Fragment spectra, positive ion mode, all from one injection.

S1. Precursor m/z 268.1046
strong (>30%): 208.0834 [C8H10N5O2+ (loss of C2H4O2)] 180.0883 [C7H10N5O+ (loss of C3H4O3)]
medium (5-30%): 136.0618 [C5H6N5+] 181.0601 [C8H9N2O3+ (loss of C2H5N3O)]
weak (<5%): 111.1355
Which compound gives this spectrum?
C10H14N5O4+; most likely C10H13N5O4 as [M+H]+. No structure assigned. Retention 2.8 min.
Chance of each structure for C10H13N5O4 [M+H]+: methyl (2R,3R)-4-(6-aminopurin-9-yl)-2,3-dihydroxybutanoate, COC(=O)C(O)C(O)Cn1cnc2c(N)ncnc21, p=7% | Adenosine, Nc1ncnc2c1ncn2C1OC(CO)C(O)C1O, p=5% | CN1CC(C(=O)C(O)CO)=Nc2c1[nH]c(N)nc2=O (in silico), p=3% | other, p=85%

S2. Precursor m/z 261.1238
strong (>30%): 70.0651 [C4H8N+ pyrrolinium (proline/pyrrolidine immonium)] 136.0756 [C8H10NO+ tyrosine immonium] 107.0491 [C7H7O+ hydroxybenzyl] 98.0600 [C5H8NO+]
medium (5-30%): 155.0814 [C7H11N2O2+ from *C1N=C(O)C2CCCN2C1=O] 154.0736 120.0807 261.1234 [C14H17N2O3+ precursor] 113.0709 [C5H9N2O+] 119.0491 [C8H7O+]
weak (<5%): 91.0542 147.0440 [C9H7O2+] 86.0600 114.0550
Identity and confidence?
[M+H]+ of cyclo(tyrosyl-prolyl) (C14H16N2O3); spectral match. O=C1C(Cc2ccc(O)cc2)N=C(O)C2CCCN12 Regioisomers cannot be ruled out by MS2. Class: Organic acids and derivatives / Carboxylic acids and derivatives. Retention 2.8 min.

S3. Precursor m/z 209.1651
strong (>30%): 55.0541 [C4H7+] 100.1120 [C6H14N+] 82.0650 [C5H8N+] 83.0854 [C6H11+]
medium (5-30%): 70.0650 [C4H8N+] 84.0806 [C5H10N+] 84.0443 [C4H6NO+] 209.1654 [C12H21N2O+ precursor] 110.0598 [C6H8NO+ (loss of C6H13N)] 93.0699 [C7H9+] 68.0493 [C4H6N+] 55.9344 135.0913 [C8H11N2+ (loss of C4H10O)] 91.0538 [C7H7+]
weak (<5%): 146.0591 136.0452
Which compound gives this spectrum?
Composition C12H21N2O+; not identified further. Retention 2.8 min.

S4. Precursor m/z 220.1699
strong (>30%): 85.0647 [C5H9O+] 91.0541 [C7H7+]
medium (5-30%): 136.1122 [C9H14N+ (loss of C5H8O)]
weak (<5%): 220.1704 [C14H22NO+ precursor] 128.1070
What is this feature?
Composition C14H22NO+; not identified further. Likely class: Benzene and substituted derivatives. Retention 2.8 min.
Chance of each structure: CC(=O)CCC[N+](C)(C)Cc1ccccc1 as [M]+ (in silico), p=14% | 5-[benzyl(ethyl)amino]pentan-2-one, CCN(CCCC(C)=O)Cc1ccccc1 as [M+H]+, p=12% | other, p=74%

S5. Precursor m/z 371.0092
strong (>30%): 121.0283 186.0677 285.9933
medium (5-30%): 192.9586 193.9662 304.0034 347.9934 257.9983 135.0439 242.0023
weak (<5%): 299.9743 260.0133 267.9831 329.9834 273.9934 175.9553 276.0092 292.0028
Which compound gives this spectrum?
Not annotated. Retention 2.8 min.

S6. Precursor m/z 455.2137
strong (>30%): 215.1395 [C10H19N2O3+] 70.0650 [C4H8N+]
medium (5-30%): 214.1084 215.1611 169.1334 [C9H17N2O+] 84.0443 [C4H6NO+] 213.0873 [C9H13N2O4+]
weak (<5%): 104.8999 79.9899
Identity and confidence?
Composition C20H31N4O8+; not identified further. Retention 2.9 min.

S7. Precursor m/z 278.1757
strong (>30%): 91.0540 [C7H7+] 97.0646 [C6H9O+] 125.0596 [C7H9O2+] 143.0702 [C7H11O3+]
medium (5-30%): 136.1120 [C9H14N+] 103.0540 [C8H7+] 278.1755 [C16H24NO3+ precursor] 186.1127 [C9H16NO3+ (loss of C7H8)] 232.0975
weak (<5%): 131.0488 [C9H7O+] 107.0491 79.0540 120.0807 58.0650 101.0232 186.0915 136.0622
Identity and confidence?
Composition C16H24NO3+; not identified further. Likely class: Benzene and substituted derivatives. Retention 2.9 min.
Chance of each structure for C16H24NO3 [M]+: C[N+](C)(CCCC(=O)CCC(=O)O)Cc1ccccc1 (in silico), p=14% | other, p=86%

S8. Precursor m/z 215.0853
strong (>30%): 61.0109 [C2H5S+]
medium (5-30%): 121.0768 [C7H9N2+ (loss of C2H6O2S)] 125.0717 [C6H9N2O+ (loss of C3H6OS)] 111.0559 [C5H7N2O+] 149.0720 80.0498 [C5H6N+] 97.0766 [C5H9N2+] 70.0654 [C4H8N+]
weak (<5%): 124.0640 139.0512 197.0758 132.0690 123.0560 96.0686 82.0530 86.0968
Which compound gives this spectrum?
C9H15N2O2S+; most likely C9H14N2O2S as [M+H]+. No structure assigned. Retention 2.9 min.

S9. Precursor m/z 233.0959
strong (>30%): 130.0686 [C6H12NS+] 113.0420 [C6H9S+] 55.0178 [C3H3O+] 72.0807 [C4H10N+] 87.0263 [C4H7S+] 74.0058 [C2H4NS+] 130.0501 [C5H8NO3+] 112.0393 [C5H6NO2+] 84.0443 [C4H6NO+]
medium (5-30%): 130.0864 [C6H12NO2+] 85.0105 [C4H5S+] 116.0165 [C4H6NOS+] 70.0651 [C4H8N+] 79.0541 [C6H7+] 84.0807 [C5H10N+] 58.9949 [C2H3S+] 55.0542 [C4H7+] 96.0808 [C6H10N+]
What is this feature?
C9H17N2O3S+; most likely C9H16N2O3S as [M+H]+. No structure assigned. Likely class: Carboxylic acids and derivatives. Retention 2.9 min.
Chance of each structure for C9H16N2O3S [M+H]+: CCCC1NC(C(=O)NCC(=O)O)CS1 (in silico), p=11% | CC(C)C1NC(C(=O)NCC(=O)O)CS1 (in silico), p=4% | other, p=85%

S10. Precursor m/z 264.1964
strong (>30%): 91.0541 [C7H7+]
medium (5-30%): 172.1335 [C9H18NO2+ (loss of C7H8)] 58.0650 [C3H8N+] 264.1965 [C16H26NO2+ precursor]
What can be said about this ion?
Composition C16H26NO2+; not identified further. Retention 2.9 min.

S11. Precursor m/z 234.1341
strong (>30%): 104.0706 [C4H10NO2+]
medium (5-30%): 72.0443 [C3H6NO+] 88.0392 [C3H6NO2+] 90.0549 [C3H8NO2+] 124.0759 [C7H10NO+] 57.0698 [C4H9+] 87.0440 [C4H7O2+] 85.0647 [C5H9O+] 59.0491 [C3H7O+] 67.0542 [C5H7+]
weak (<5%): 95.0491 [C6H7O+] 91.0541 70.0286 [C3H4NO+] 116.0343 [C4H6NO3+] 216.1242 75.0439 [C3H7O2+] 202.1068 [C9H16NO4+ (loss of CH4O)] 69.0700 [C5H9+]
What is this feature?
Level 3: related to the [M+H]+ ion of pantothenic acid, CC(C)(CO)C(O)C(=O)NCCC(=O)O, with +CH2 (+14.0157 Da). Likely C10H19NO5, observed as [M+H]+. Most simply one more CH2 (methylated form or homolog), position undetermined. The scaffold is a hypothesis. Retention 3.0 min.

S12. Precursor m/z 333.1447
strong (>30%): 154.0862 [C8H12NO2+]
medium (5-30%): 148.0392 [C8H6NO2+] 301.1184 [C16H17N2O4+ (loss of CH4O)] 153.0784
weak (<5%): 283.1079
Identity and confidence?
C17H21N2O5+; most likely C17H20N2O5 as [M+H]+. No structure assigned. Retention 3.0 min.

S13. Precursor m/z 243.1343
strong (>30%): 86.0968 [C5H12N+] 84.0448 [C4H6NO+]
medium (5-30%): 129.0666 [C5H9N2O2+] 69.0701 [C5H9+] 197.1299
weak (<5%): 172.0877 220.8304 67.0543 136.1190 105.0972
Which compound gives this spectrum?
C11H19N2O4+; most likely C11H18N2O4 as [M+H]+. No structure assigned. Likely class: Carboxylic acids and derivatives. Retention 3.0 min.
Chance of each structure for C11H18N2O4 [M+H]+: 3-(5-butan-2-yl-3,6-dioxopiperazin-2-yl)propanoic acid, CCC(C)C1NC(=O)C(CCC(=O)O)NC1=O, p=7% | PyroglutamylIsoleucine, CCC(C)C(NC(=O)C1CCC(=O)N1)C(=O)O, p=6% | Pyroglutamylleucine, CC(C)CC(NC(=O)C1CCC(=O)N1)C(=O)O, p=5% | other, p=82%

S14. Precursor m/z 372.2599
strong (>30%): 89.0595 [C4H9O2+] 133.0859 [C6H13O3+]
medium (5-30%): 327.2021 177.1129 [C8H17O4+] 130.9070
weak (<5%): 357.1253 114.0385 187.1555
Best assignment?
C16H38NO8+; most likely C16H34O8 as [M+NH4]+. No structure assigned. Likely class: Organooxygen compounds. Retention 3.0 min.
Chance of each structure for C16H34O8 [M+NH4]+: CCOCCOCCOCCOCCOCCOCCOCCO, p=30% | other, p=70%

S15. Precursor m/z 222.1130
strong (>30%): 70.0650 [C4H8N+] 98.0599 [C5H8NO+] 204.1024 [C12H14NO2+ (loss of H2O)] 148.1120 [C10H14N+ (loss of C2H2O3)]
medium (5-30%): 222.1131 [C12H16NO3+ precursor] 176.1075 [C11H14NO+ (loss of CH2O2)] 80.0492 [C5H6N+] 55.0540 [C4H7+] 91.0544 [C7H7+]
weak (<5%): 150.9268
Best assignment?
C12H16NO3+; most likely C12H15NO3 as [M+H]+. No structure assigned. Retention 3.1 min.
Chance of each structure for C12H15NO3 [M+H]+: O=C(O)C=C1C=CC2CC1(O)C1CCCN21, p=32% | O=C1C=C2CC(O)C3CC2(O1)C1CCCN31, p=9% | Isobubbialine, O=C1C=C2CC3C(O)CC2(O1)C1CCCN31, p=5% | other, p=54%

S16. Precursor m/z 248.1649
strong (>30%): 91.0547 [C7H7+] 71.0495 [C4H7O+]
medium (5-30%): 134.0973 113.0604 [C6H9O2+] 136.1131 248.1668 [C15H22NO2+ precursor] 156.1030 149.9622 58.0654 [C3H8N+]
weak (<5%): 73.9453 67.0546 105.9355 55.9347
Identity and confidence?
Composition C15H22NO2+; not identified further. Retention 3.2 min.

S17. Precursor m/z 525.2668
strong (>30%): 244.1298 [C10H18N3O4+]
medium (5-30%): 70.0650 [C4H8N+] 147.0762 [C5H11N2O3+] 227.1051
Which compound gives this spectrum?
Composition C23H37N6O8+; not identified further. Likely class: Polypeptides. Retention 3.2 min.

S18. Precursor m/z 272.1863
strong (>30%): 58.0650 [C3H8N+]
medium (5-30%): 123.1167 [C9H15+] 81.0697 [C6H9+] 84.0806 [C5H10N+] 115.0388 [C5H7O3+] 272.1865 [C14H26NO4+ precursor]
weak (<5%): 140.1434
What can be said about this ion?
C14H26NO4+; most likely C14H25NO4 as [M+H]+. No structure assigned. Likely class: Fatty Acyls. Retention 3.2 min.
Chance of each structure for C14H25NO4 [M+H]+: COC(=O)CCC(=O)OC1CC(C)(C)NC(C)(C)C1, p=25% | CC1(C)CC(OC(=O)CCCC(=O)O)CC(C)(C)N1, p=23% | CC(CC(=O)OC1CC(C)(C)NC(C)(C)C1)C(=O)O, p=4% | other, p=48%

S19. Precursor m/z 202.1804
strong (>30%): 202.1806 [C11H24NO2+ precursor] 55.0541 [C4H7+] 69.0697 [C5H9+]
medium (5-30%): 58.0650 [C3H8N+] 184.1702 [C11H22NO+ (loss of H2O)] 57.0697 [C4H9+] 93.0698 [C7H9+] 83.0488 [C5H7O+] 97.0651 [C6H9O+] 84.0805 [C5H10N+] 72.0809 [C4H10N+] 102.0913 [C5H12NO+] 70.0649 [C4H8N+] 88.0755 [C4H10NO+] 81.0697 [C6H9+] 86.0965 [C5H12N+] 195.9676
weak (<5%): 67.9167
What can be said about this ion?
C11H24NO2+; most likely C11H23NO2 as [M+H]+. No structure assigned. Retention 3.3 min.
Chance of each structure for C11H23NO2 [M+H]+: CN(C)CCCCCCCCC(=O)O (in silico), p=10% | other, p=90%

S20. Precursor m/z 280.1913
strong (>30%): 91.0541 [C7H7+] 58.0650 [C3H8N+] 107.0490 [C7H7O+]
medium (5-30%): 280.1915 [C16H26NO3+ precursor] 172.1327 [C9H18NO2+] 136.1120 [C9H14N+] 85.0285 [C4H5O2+] 220.0606 180.0655 [C9H10NO3+]
weak (<5%): 137.1150 72.0807 174.1492 261.9371
What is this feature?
Ion formula probably C16H26NO3+. Retention 3.3 min.

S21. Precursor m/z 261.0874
strong (>30%): 120.0808 [C8H10N+] 70.0650 [C4H8N+] 86.0599 [C4H8NO+]
medium (5-30%): 136.0758 [C8H10NO+] 68.0494 [C4H6N+] 114.0550 [C5H8NO2+] 107.0492 [C7H7O+] 98.0599 [C5H8NO+] 81.0446 [C4H5N2+]
weak (<5%): 204.0902 170.0693 215.0815 155.0816 233.0932 159.0924 91.0542 187.0869 154.0737
What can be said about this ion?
C13H13N2O4+; most likely C13H12N2O4 as [M+H]+. No structure assigned. Retention 3.3 min.

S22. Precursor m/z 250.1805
strong (>30%): 91.0541 [C7H7+]
medium (5-30%): 158.1175 [C8H16NO2+ (loss of C7H8)] 58.0651 [C3H8N+] 250.1802 [C15H24NO2+ precursor]
What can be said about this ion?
C15H24NO2+; most likely C15H24NO2 as [M]+. No structure assigned. Likely class: Benzene and substituted derivatives. Retention 3.3 min.
Chance of each structure for C15H24NO2 [M]+: C[N+](C)(CCCCCC(=O)O)Cc1ccccc1 (in silico), p=23% | other, p=77%

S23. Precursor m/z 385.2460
strong (>30%): 70.0648 [C4H8N+] 215.1391 [C10H19N2O3+]
medium (5-30%): 127.0863 [C6H11N2O+] 86.0961 [C5H12N+] 155.0813 [C7H11N2O2+] 272.1608 [C12H22N3O4+] 169.1333 [C9H17N2O+]
weak (<5%): 143.1174 171.1129
Which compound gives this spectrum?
C18H33N4O5+; most likely C18H32N4O5 as [M+H]+. No structure assigned. Likely class: Polypeptides. Retention 3.3 min.
Chance of each structure for C18H32N4O5 [M+H]+: CC(C)CC(N)C(=O)NCC(=O)N1CCCC1C(=O)NC(C(=O)O)C(C)C (in silico), p=11% | CCC(C)C(N)C(=O)NCC(=O)N1CCCC1C(=O)NC(C(=O)O)C(C)C (in silico), p=9% | other, p=80%

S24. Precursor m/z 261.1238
strong (>30%): 120.0807 [C8H10N+] 86.0599 [C4H8NO+]
medium (5-30%): 70.0650 [C4H8N+] 68.0493 [C4H6N+] 136.0758 [C8H10NO+] 114.0549 [C5H8NO2+] 107.0491 [C7H7O+] 229.0502 98.0598 [C5H8NO+] 201.0552 [C12H9O3+ (loss of C2H8N2)] 261.1246 [C14H17N2O3+ precursor]
weak (<5%): 91.0540 [C7H7+] 170.0688 155.0816 187.1235 170.0963 154.0739
Annotation?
C14H17N2O3+; most likely C14H16N2O3 as [M+H]+. No structure assigned. Likely class: Carboxylic acids and derivatives. Retention 3.4 min.
Chance of each structure for C14H16N2O3 [M+H]+: cyclo(Phe-4-Hyp), O=C1C(Cc2ccccc2)N=C(O)C2CC(O)CN12, p=30% | cyclo(tyrosyl-prolyl), O=C1NC(Cc2ccc(O)cc2)C(=O)N2CCCC12, p=27% | cyclo(-L-Phe-D-6-Hyp), O=C1C(Cc2ccccc2)N=C(O)C2(O)CCCN12, p=9% | O=C1NC(Cc2ccccc2)C(=O)N2CCC(O)C12, p=3% | other, p=31%

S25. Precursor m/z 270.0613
strong (>30%): 137.0233 [C7H5O3+]
medium (5-30%): 165.0185 [C8H5O4+] 183.0291 [C8H7O5+ (loss of C3H5NO2)]
weak (<5%): 88.0391 60.0443 155.0337 167.0339
Identity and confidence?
Composition C11H12NO7+; not identified further. Retention 3.4 min.

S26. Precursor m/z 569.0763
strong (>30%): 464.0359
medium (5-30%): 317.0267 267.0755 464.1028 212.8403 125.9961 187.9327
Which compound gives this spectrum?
No annotation. Retention 3.4 min.

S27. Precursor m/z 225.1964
strong (>30%): 86.0962 [C5H12N+] 84.0806 [C5H10N+] 152.1070 [C9H14NO+ (loss of C4H11N)]
medium (5-30%): 124.1118 [C8H14N+] 208.1703 [C13H22NO+ (loss of NH3)] 69.0696 [C5H9+] 140.1066 [C8H14NO+ (loss of C5H11N)] 225.1964 [C13H25N2O+ precursor] 142.1224 [C8H16NO+ (loss of C5H9N)] 70.0649 [C4H8N+] 84.0445 [C4H6NO+] 55.0541 [C4H7+]
weak (<5%): 83.0852 [C6H11+] 72.0805 [C4H10N+] 100.1120 [C6H14N+] 61.0397 95.0853 56.0493
Identity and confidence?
C13H25N2O+; most likely C13H24N2O as [M+H]+. No structure assigned. Retention 3.4 min.

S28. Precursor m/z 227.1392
strong (>30%): 86.0962 [C5H12N+] 86.0599 [C4H8NO+] 68.0493 [C4H6N+]
medium (5-30%): 97.0395 [C4H5N2O+] 114.0548 [C5H8NO2+] 227.1390 [C11H19N2O3+ precursor] 123.0261 70.0650 [C4H8N+] 166.0685 67.0541 [C5H7+] 105.0697 [C8H9+] 97.0105 139.0576 55.0542 [C4H7+] 81.0697 [C6H9+] 153.1385 [C9H17N2+ (loss of C2H2O3)] 79.0541 [C6H7+] 136.1121 [C9H14N+ (loss of C2H5NO3)]
What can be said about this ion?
C11H19N2O3+; most likely C11H18N2O3 as [M+H]+. No structure assigned. Likely class: Carboxylic acids and derivatives. Retention 3.4 min.
Chance of each structure for C11H18N2O3 [M+H]+: CC(C)CC1NC(=O)C2C(O)CCN2C1=O, p=12% | cyclo(L-Leu-L-4-Hyp), CC(C)CC1NC(=O)C2CC(O)CN2C1=O, p=5% | other, p=83%

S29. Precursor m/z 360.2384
strong (>30%): 102.0912 [C5H12NO+] 159.0653 [C7H11O4+]
medium (5-30%): 123.1167 [C9H15+] 70.0650 [C4H8N+] 146.1177 [C7H16NO2+] 62.0599 [C2H8NO+] 99.0439 [C5H7O2+] 360.2396 [C18H34NO6+ precursor] 84.0804 [C5H10N+]
weak (<5%): 81.0697 [C6H9+] 116.0703 [C5H10NO2+] 217.1359 115.0385 347.1930
Which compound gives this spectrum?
Composition C18H34NO6+; not identified further. Retention 3.4 min.

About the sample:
Organism: Escherichia coli
Mass spectrometer: Orbitrap ID-X
Preparation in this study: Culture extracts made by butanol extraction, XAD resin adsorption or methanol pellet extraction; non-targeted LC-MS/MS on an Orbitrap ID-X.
Run details: method: Orbitrap ID-X LC-MS/MS; extract: butanol
Data set: Non-targeted LC-MS/MS of culture extract of heterologous lasso peptide production strains
Keywords: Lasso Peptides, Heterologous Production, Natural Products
